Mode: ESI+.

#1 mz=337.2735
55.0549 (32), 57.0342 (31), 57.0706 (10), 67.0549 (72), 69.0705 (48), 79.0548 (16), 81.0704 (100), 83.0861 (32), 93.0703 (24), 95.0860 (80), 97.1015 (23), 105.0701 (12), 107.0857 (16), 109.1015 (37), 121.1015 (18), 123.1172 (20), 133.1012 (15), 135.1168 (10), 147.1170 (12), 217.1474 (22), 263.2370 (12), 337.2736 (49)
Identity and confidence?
Composition C21H37O3+; not identified further. Eluted at 789 s.
Peak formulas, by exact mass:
337.2736 C21H37O3+ (precursor)
263.2370 C18H31O+
147.1170 C11H15+
135.1168 C10H15+
133.1012 C10H13+
123.1172 C9H15+
121.1015 C9H13+
109.1015 C8H13+
107.0857 C8H11+
105.0701 C8H9+
97.1015 C7H13+
95.0860 C7H11+
93.0703 C7H9+
83.0861 C6H11+
81.0704 C6H9+
79.0548 C6H7+
69.0705 C5H9+
67.0549 C5H7+
57.0706 C4H9+
57.0342 C3H5O+
55.0549 C4H7+

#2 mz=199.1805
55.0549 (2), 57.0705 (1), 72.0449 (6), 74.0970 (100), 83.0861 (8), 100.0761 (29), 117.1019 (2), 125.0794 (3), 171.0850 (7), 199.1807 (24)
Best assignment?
Likely formula C11H22N2O ([M+H]+, ion C11H23N2O+). Likely class: Organic carbonic acids and derivatives. Eluted at 806 s.
Candidates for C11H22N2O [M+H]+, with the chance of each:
3-cyclohexyl-1,1-diethylurea, CCN(CC)C(=O)NC1CCCCC1 (0.20)
other (0.80)
Peak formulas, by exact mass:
199.1807 C11H23N2O+ (precursor)
100.0761 C5H10NO+
83.0861 C6H11+
74.0970 C4H12N+
72.0449 C3H6NO+

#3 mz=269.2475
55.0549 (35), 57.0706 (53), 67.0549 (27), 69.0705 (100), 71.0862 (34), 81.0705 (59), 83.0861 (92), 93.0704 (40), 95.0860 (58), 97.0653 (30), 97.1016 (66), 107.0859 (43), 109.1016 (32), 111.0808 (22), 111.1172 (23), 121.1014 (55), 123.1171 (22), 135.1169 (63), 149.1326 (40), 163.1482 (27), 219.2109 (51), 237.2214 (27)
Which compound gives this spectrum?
Composition C17H33O2+; not identified further. Eluted at 794 s.
Candidates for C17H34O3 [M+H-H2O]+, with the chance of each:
methyl 7-hydroxyhexadecanoate, CCCCCCCCCC(O)CCCCCC(=O)OC (0.07)
methyl 10-hydroxyhexadecanoate, CCCCCCC(O)CCCCCCCCC(=O)OC (0.07)
methyl 8-hydroxyhexadecanoate, CCCCCCCCC(O)CCCCCCC(=O)OC (0.06)
methyl 6-hydroxyhexadecanoate, CCCCCCCCCCC(O)CCCCC(=O)OC (0.05)
methyl 9-hydroxyhexadecanoate, CCCCCCCC(O)CCCCCCCC(=O)OC (0.03)
other (0.72)
Peak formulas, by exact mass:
237.2214 C16H29O+
219.2109 C16H27+
135.1169 C10H15+
123.1171 C9H15+
121.1014 C9H13+
111.1172 C8H15+
111.0808 C7H11O+
109.1016 C8H13+
107.0859 C8H11+
97.1016 C7H13+
97.0653 C6H9O+
95.0860 C7H11+
93.0704 C7H9+
83.0861 C6H11+
81.0705 C6H9+
71.0862 C5H11+
69.0705 C5H9+
67.0549 C5H7+
57.0706 C4H9+
55.0549 C4H7+

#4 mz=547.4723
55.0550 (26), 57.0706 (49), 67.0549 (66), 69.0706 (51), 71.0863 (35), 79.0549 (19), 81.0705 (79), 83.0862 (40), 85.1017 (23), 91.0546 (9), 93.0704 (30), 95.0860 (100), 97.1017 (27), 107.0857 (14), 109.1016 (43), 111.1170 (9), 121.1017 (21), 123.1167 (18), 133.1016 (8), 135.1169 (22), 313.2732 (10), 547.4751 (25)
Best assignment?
Composition C35H63O4+; not identified further. Likely class: Glycerolipids. Eluted at 783 s.
Peak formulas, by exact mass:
547.4751 C35H63O4+ (precursor)
135.1169 C10H15+
133.1016 C10H13+
123.1167 C9H15+
121.1017 C9H13+
111.1170 C8H15+
109.1016 C8H13+
107.0857 C8H11+
97.1017 C7H13+
95.0860 C7H11+
93.0704 C7H9+
91.0546 C7H7+
85.1017 C6H13+
83.0862 C6H11+
81.0705 C6H9+
79.0549 C6H7+
71.0863 C5H11+
69.0706 C5H9+
67.0549 C5H7+
57.0706 C4H9+
55.0550 C4H7+

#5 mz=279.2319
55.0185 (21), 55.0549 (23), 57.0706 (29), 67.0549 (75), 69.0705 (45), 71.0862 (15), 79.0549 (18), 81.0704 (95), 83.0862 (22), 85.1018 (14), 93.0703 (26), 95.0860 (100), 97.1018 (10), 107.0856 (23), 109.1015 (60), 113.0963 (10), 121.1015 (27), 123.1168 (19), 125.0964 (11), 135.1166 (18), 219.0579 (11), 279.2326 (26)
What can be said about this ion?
Composition C18H31O2+; not identified further. Eluted at 760 s.
Peak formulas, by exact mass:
279.2326 C18H31O2+ (precursor)
135.1166 C10H15+
125.0964 C8H13O+
123.1168 C9H15+
121.1015 C9H13+
113.0963 C7H13O+
109.1015 C8H13+
107.0856 C8H11+
97.1018 C7H13+
95.0860 C7H11+
93.0703 C7H9+
85.1018 C6H13+
83.0862 C6H11+
81.0704 C6H9+
79.0549 C6H7+
71.0862 C5H11+
69.0705 C5H9+
67.0549 C5H7+
57.0706 C4H9+
55.0549 C4H7+
55.0185 C3H3O+

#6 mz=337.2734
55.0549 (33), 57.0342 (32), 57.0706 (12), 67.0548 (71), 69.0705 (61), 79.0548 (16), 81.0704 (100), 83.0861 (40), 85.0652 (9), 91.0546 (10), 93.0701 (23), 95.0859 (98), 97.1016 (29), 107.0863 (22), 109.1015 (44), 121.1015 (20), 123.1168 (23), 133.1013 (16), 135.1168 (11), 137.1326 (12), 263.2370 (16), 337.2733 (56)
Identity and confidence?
Composition C21H37O3+; not identified further. Eluted at 758 s.
Peak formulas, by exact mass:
337.2733 C21H37O3+ (precursor)
263.2370 C18H31O+
137.1326 C10H17+
135.1168 C10H15+
133.1013 C10H13+
123.1168 C9H15+
121.1015 C9H13+
109.1015 C8H13+
107.0863 C8H11+
97.1016 C7H13+
95.0859 C7H11+
93.0701 C7H9+
91.0546 C7H7+
85.0652 C5H9O+
83.0861 C6H11+
81.0704 C6H9+
79.0548 C6H7+
69.0705 C5H9+
67.0548 C5H7+
57.0706 C4H9+
57.0342 C3H5O+
55.0549 C4H7+

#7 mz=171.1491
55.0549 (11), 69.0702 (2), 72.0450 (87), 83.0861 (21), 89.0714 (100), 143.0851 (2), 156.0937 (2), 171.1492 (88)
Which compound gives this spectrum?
Likely formula C9H18N2O ([M+H]+, ion C9H19N2O+). Eluted at 763 s.
Candidates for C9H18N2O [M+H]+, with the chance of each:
3-Cyclohexyl-1,1-dimethylurea, CN(C)C(=O)NC1CCCCC1 (0.28)
other (0.72)
Peak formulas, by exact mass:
171.1492 C9H19N2O+ (precursor)
89.0714 C3H9N2O+
83.0861 C6H11+
72.0450 C3H6NO+
55.0549 C4H7+

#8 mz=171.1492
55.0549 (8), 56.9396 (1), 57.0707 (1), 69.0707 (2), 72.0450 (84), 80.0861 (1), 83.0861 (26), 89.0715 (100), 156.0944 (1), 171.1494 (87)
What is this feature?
Likely formula C9H18N2O ([M+H]+, ion C9H19N2O+). Eluted at 769 s.
Candidates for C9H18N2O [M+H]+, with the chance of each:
3-Cyclohexyl-1,1-dimethylurea, CN(C)C(=O)NC1CCCCC1 (0.28)
other (0.72)
Peak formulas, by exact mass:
171.1494 C9H19N2O+ (precursor)
89.0715 C3H9N2O+
83.0861 C6H11+
72.0450 C3H6NO+
55.0549 C4H7+

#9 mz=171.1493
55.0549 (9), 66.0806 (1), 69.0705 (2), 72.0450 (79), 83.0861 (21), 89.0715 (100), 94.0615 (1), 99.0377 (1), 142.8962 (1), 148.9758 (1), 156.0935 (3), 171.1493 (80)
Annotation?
Likely formula C9H18N2O ([M+H]+, ion C9H19N2O+). Eluted at 781 s.
Candidates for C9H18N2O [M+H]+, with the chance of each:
3-Cyclohexyl-1,1-dimethylurea, CN(C)C(=O)NC1CCCCC1 (0.28)
other (0.72)
Peak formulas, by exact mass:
171.1493 C9H19N2O+ (precursor)
89.0715 C3H9N2O+
83.0861 C6H11+
72.0450 C3H6NO+
55.0549 C4H7+

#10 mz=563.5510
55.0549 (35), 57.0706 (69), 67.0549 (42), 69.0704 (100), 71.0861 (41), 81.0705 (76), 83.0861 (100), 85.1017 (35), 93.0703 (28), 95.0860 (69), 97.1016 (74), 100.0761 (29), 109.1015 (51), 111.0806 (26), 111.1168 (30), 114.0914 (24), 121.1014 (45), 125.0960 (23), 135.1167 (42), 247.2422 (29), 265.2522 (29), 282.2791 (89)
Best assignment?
Composition C36H71N2O2+; not identified further. Eluted at 760 s.
Peak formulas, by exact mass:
282.2791 C18H36NO+
247.2422 C18H31+
135.1167 C10H15+
125.0960 C8H13O+
121.1014 C9H13+
114.0914 C6H12NO+
111.1168 C8H15+
111.0806 C7H11O+
109.1015 C8H13+
100.0761 C5H10NO+
97.1016 C7H13+
95.0860 C7H11+
93.0703 C7H9+
85.1017 C6H13+
83.0861 C6H11+
81.0705 C6H9+
71.0861 C5H11+
69.0704 C5H9+
67.0549 C5H7+
57.0706 C4H9+
55.0549 C4H7+

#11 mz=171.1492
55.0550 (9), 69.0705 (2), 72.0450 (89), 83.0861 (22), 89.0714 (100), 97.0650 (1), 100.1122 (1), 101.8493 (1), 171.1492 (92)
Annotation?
Likely formula C9H18N2O ([M+H]+, ion C9H19N2O+). Eluted at 808 s.
Candidates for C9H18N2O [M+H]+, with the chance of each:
3-Cyclohexyl-1,1-dimethylurea, CN(C)C(=O)NC1CCCCC1 (0.28)
other (0.72)
Peak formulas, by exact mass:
171.1492 C9H19N2O+ (precursor)
89.0714 C3H9N2O+
83.0861 C6H11+
72.0450 C3H6NO+
55.0550 C4H7+

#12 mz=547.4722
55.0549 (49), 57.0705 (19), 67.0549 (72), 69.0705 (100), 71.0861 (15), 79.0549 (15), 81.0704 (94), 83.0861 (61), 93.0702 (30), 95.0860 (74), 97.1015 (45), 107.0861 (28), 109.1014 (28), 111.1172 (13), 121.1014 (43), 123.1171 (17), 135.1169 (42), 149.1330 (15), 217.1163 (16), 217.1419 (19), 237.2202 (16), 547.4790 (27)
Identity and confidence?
Likely formula C35H64O5 ([M+H-H2O]+, ion C35H63O4+). Eluted at 765 s.
Peak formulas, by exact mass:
547.4790 C35H63O4+ (precursor)
149.1330 C11H17+
135.1169 C10H15+
123.1171 C9H15+
121.1014 C9H13+
111.1172 C8H15+
109.1014 C8H13+
107.0861 C8H11+
97.1015 C7H13+
95.0860 C7H11+
93.0702 C7H9+
83.0861 C6H11+
81.0704 C6H9+
79.0549 C6H7+
71.0861 C5H11+
69.0705 C5H9+
67.0549 C5H7+
57.0705 C4H9+
55.0549 C4H7+

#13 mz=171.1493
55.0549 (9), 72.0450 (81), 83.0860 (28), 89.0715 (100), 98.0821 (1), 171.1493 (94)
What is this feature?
Likely formula C9H18N2O ([M+H]+, ion C9H19N2O+). Eluted at 814 s.
Candidates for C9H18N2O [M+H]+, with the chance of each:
3-Cyclohexyl-1,1-dimethylurea, CN(C)C(=O)NC1CCCCC1 (0.28)
other (0.72)
Peak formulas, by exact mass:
171.1493 C9H19N2O+ (precursor)
89.0715 C3H9N2O+
83.0860 C6H11+
72.0450 C3H6NO+
55.0549 C4H7+

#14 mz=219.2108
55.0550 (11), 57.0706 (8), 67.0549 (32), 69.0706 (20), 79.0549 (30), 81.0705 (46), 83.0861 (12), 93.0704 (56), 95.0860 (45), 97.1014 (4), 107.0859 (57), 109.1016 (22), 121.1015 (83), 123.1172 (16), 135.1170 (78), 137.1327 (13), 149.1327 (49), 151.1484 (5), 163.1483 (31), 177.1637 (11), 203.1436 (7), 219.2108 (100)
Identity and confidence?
Composition C16H27+; not identified further. Eluted at 795 s.
Peak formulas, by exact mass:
219.2108 C16H27+ (precursor)
177.1637 C13H21+
163.1483 C12H19+
151.1484 C11H19+
149.1327 C11H17+
137.1327 C10H17+
135.1170 C10H15+
123.1172 C9H15+
121.1015 C9H13+
109.1016 C8H13+
107.0859 C8H11+
97.1014 C7H13+
95.0860 C7H11+
93.0704 C7H9+
83.0861 C6H11+
81.0705 C6H9+
79.0549 C6H7+
69.0706 C5H9+
67.0549 C5H7+
57.0706 C4H9+
55.0550 C4H7+

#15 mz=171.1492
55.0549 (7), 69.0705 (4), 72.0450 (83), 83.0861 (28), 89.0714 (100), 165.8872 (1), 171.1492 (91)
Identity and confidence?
Likely formula C9H18N2O ([M+H]+, ion C9H19N2O+). Eluted at 775 s.
Candidates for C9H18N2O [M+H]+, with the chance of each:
3-Cyclohexyl-1,1-dimethylurea, CN(C)C(=O)NC1CCCCC1 (0.28)
other (0.72)
Peak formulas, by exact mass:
171.1492 C9H19N2O+ (precursor)
89.0714 C3H9N2O+
83.0861 C6H11+
72.0450 C3H6NO+
69.0705 C5H9+
55.0549 C4H7+

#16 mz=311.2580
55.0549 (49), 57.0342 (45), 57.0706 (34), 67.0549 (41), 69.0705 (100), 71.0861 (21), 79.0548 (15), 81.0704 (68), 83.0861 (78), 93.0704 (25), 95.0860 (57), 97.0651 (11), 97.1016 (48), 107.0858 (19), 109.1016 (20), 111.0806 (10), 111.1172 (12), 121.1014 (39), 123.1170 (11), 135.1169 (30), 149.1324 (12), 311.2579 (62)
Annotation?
Composition C19H35O3+; not identified further. Eluted at 800 s.
Peak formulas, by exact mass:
311.2579 C19H35O3+ (precursor)
149.1324 C11H17+
135.1169 C10H15+
123.1170 C9H15+
121.1014 C9H13+
111.1172 C8H15+
111.0806 C7H11O+
109.1016 C8H13+
107.0858 C8H11+
97.1016 C7H13+
97.0651 C6H9O+
95.0860 C7H11+
93.0704 C7H9+
83.0861 C6H11+
81.0704 C6H9+
79.0548 C6H7+
71.0861 C5H11+
69.0705 C5H9+
67.0549 C5H7+
57.0706 C4H9+
57.0342 C3H5O+
55.0549 C4H7+

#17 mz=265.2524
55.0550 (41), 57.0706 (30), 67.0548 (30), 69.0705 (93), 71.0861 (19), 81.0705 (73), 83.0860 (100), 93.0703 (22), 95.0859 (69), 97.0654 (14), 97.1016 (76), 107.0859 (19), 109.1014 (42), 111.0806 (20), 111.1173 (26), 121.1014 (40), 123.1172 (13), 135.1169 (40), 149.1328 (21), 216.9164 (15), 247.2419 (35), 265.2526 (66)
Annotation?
Composition C18H33O+; not identified further. Eluted at 763 s.
Peak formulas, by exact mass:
265.2526 C18H33O+ (precursor)
247.2419 C18H31+
149.1328 C11H17+
135.1169 C10H15+
123.1172 C9H15+
121.1014 C9H13+
111.1173 C8H15+
111.0806 C7H11O+
109.1014 C8H13+
107.0859 C8H11+
97.1016 C7H13+
97.0654 C6H9O+
95.0859 C7H11+
93.0703 C7H9+
83.0860 C6H11+
81.0705 C6H9+
71.0861 C5H11+
69.0705 C5H9+
67.0548 C5H7+
57.0706 C4H9+
55.0550 C4H7+

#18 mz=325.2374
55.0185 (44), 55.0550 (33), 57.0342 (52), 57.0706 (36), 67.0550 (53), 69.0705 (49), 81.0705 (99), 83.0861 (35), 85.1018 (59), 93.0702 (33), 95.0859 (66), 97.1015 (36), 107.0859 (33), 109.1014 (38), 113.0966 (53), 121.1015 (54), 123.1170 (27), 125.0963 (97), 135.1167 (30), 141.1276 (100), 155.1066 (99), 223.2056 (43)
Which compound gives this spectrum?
Composition C19H33O4+; not identified further. Eluted at 793 s.
Peak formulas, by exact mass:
223.2056 C15H27O+
155.1066 C9H15O2+
141.1276 C9H17O+
135.1167 C10H15+
125.0963 C8H13O+
123.1170 C9H15+
121.1015 C9H13+
113.0966 C7H13O+
109.1014 C8H13+
107.0859 C8H11+
97.1015 C7H13+
95.0859 C7H11+
93.0702 C7H9+
85.1018 C6H13+
83.0861 C6H11+
81.0705 C6H9+
69.0705 C5H9+
67.0550 C5H7+
57.0706 C4H9+
57.0342 C3H5O+
55.0550 C4H7+
55.0185 C3H3O+

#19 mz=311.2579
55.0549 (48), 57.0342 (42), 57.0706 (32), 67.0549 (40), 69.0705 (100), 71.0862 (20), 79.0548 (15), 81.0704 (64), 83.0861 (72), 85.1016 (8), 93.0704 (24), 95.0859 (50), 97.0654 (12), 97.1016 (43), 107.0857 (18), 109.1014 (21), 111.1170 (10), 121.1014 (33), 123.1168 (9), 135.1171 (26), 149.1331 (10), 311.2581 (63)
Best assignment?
Composition C19H35O3+; not identified further. Likely class: Glycerolipids. Eluted at 806 s.
Peak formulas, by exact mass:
311.2581 C19H35O3+ (precursor)
149.1331 C11H17+
135.1171 C10H15+
123.1168 C9H15+
121.1014 C9H13+
111.1170 C8H15+
109.1014 C8H13+
107.0857 C8H11+
97.1016 C7H13+
97.0654 C6H9O+
95.0859 C7H11+
93.0704 C7H9+
85.1016 C6H13+
83.0861 C6H11+
81.0704 C6H9+
79.0548 C6H7+
71.0862 C5H11+
69.0705 C5H9+
67.0549 C5H7+
57.0706 C4H9+
57.0342 C3H5O+
55.0549 C4H7+

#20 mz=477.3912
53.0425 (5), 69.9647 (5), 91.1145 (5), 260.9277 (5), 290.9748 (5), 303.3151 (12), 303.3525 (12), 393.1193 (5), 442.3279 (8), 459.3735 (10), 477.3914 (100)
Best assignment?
Not annotated. Eluted at 756 s.

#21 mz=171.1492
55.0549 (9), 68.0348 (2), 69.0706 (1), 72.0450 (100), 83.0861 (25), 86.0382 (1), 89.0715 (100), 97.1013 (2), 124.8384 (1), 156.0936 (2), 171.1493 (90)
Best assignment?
Likely formula C9H18N2O ([M+H]+, ion C9H19N2O+). Eluted at 789 s.
Candidates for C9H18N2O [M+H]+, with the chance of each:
3-Cyclohexyl-1,1-dimethylurea, CN(C)C(=O)NC1CCCCC1 (0.28)
other (0.72)
Peak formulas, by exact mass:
171.1493 C9H19N2O+ (precursor)
89.0715 C3H9N2O+
83.0861 C6H11+
72.0450 C3H6NO+
55.0549 C4H7+

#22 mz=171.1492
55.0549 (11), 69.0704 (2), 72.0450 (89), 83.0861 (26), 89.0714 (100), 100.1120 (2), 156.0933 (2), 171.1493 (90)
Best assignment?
Likely formula C9H18N2O ([M+H]+, ion C9H19N2O+). Eluted at 802 s.
Candidates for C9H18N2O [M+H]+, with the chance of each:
3-Cyclohexyl-1,1-dimethylurea, CN(C)C(=O)NC1CCCCC1 (0.28)
other (0.72)
Peak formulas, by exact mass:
171.1493 C9H19N2O+ (precursor)
89.0714 C3H9N2O+
83.0861 C6H11+
72.0450 C3H6NO+
55.0549 C4H7+

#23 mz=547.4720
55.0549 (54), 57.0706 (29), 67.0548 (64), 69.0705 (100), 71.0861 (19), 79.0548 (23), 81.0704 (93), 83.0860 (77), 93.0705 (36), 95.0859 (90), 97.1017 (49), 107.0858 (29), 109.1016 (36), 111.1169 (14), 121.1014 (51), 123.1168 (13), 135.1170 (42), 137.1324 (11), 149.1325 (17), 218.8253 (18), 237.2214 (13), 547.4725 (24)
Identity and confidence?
Likely formula C35H64O5 ([M+H-H2O]+, ion C35H63O4+). Eluted at 759 s.
Peak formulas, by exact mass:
547.4725 C35H63O4+ (precursor)
237.2214 C16H29O+
149.1325 C11H17+
137.1324 C10H17+
135.1170 C10H15+
123.1168 C9H15+
121.1014 C9H13+
111.1169 C8H15+
109.1016 C8H13+
107.0858 C8H11+
97.1017 C7H13+
95.0859 C7H11+
93.0705 C7H9+
83.0860 C6H11+
81.0704 C6H9+
79.0548 C6H7+
71.0861 C5H11+
69.0705 C5H9+
67.0548 C5H7+
57.0706 C4H9+
55.0549 C4H7+

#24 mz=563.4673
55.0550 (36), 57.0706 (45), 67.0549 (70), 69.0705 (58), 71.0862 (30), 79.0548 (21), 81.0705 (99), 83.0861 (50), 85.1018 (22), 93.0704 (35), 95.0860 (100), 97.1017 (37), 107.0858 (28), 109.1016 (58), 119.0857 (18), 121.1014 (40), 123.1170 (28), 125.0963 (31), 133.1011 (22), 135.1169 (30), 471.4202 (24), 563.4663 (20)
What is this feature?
Composition C35H63O5+; not identified further. Eluted at 790 s.
Peak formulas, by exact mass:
563.4663 C35H63O5+ (precursor)
471.4202 C32H55O2+
135.1169 C10H15+
133.1011 C10H13+
125.0963 C8H13O+
123.1170 C9H15+
121.1014 C9H13+
119.0857 C9H11+
109.1016 C8H13+
107.0858 C8H11+
97.1017 C7H13+
95.0860 C7H11+
93.0704 C7H9+
85.1018 C6H13+
83.0861 C6H11+
81.0705 C6H9+
79.0548 C6H7+
71.0862 C5H11+
69.0705 C5H9+
67.0549 C5H7+
57.0706 C4H9+
55.0550 C4H7+

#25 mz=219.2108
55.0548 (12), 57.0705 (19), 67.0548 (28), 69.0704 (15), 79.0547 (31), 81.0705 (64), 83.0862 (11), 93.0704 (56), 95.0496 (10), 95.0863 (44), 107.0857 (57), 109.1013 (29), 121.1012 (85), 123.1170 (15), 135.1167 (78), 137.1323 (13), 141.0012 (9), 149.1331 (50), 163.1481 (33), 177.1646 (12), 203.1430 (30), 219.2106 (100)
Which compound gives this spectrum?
Composition C16H27+; not identified further. Eluted at 802 s.
Peak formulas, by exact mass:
219.2106 C16H27+ (precursor)
177.1646 C13H21+
163.1481 C12H19+
149.1331 C11H17+
137.1323 C10H17+
135.1167 C10H15+
123.1170 C9H15+
121.1012 C9H13+
109.1013 C8H13+
107.0857 C8H11+
95.0863 C7H11+
93.0704 C7H9+
83.0862 C6H11+
81.0705 C6H9+
79.0547 C6H7+
69.0704 C5H9+
67.0548 C5H7+
57.0705 C4H9+
55.0548 C4H7+

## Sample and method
Organism or sample type: Synechococcus elongatus PCC 6301
Mass spectrometer: Q Exactive HF
Setting: shaking flask culture
Material: cell pellet
Extract: 80% methanol
Data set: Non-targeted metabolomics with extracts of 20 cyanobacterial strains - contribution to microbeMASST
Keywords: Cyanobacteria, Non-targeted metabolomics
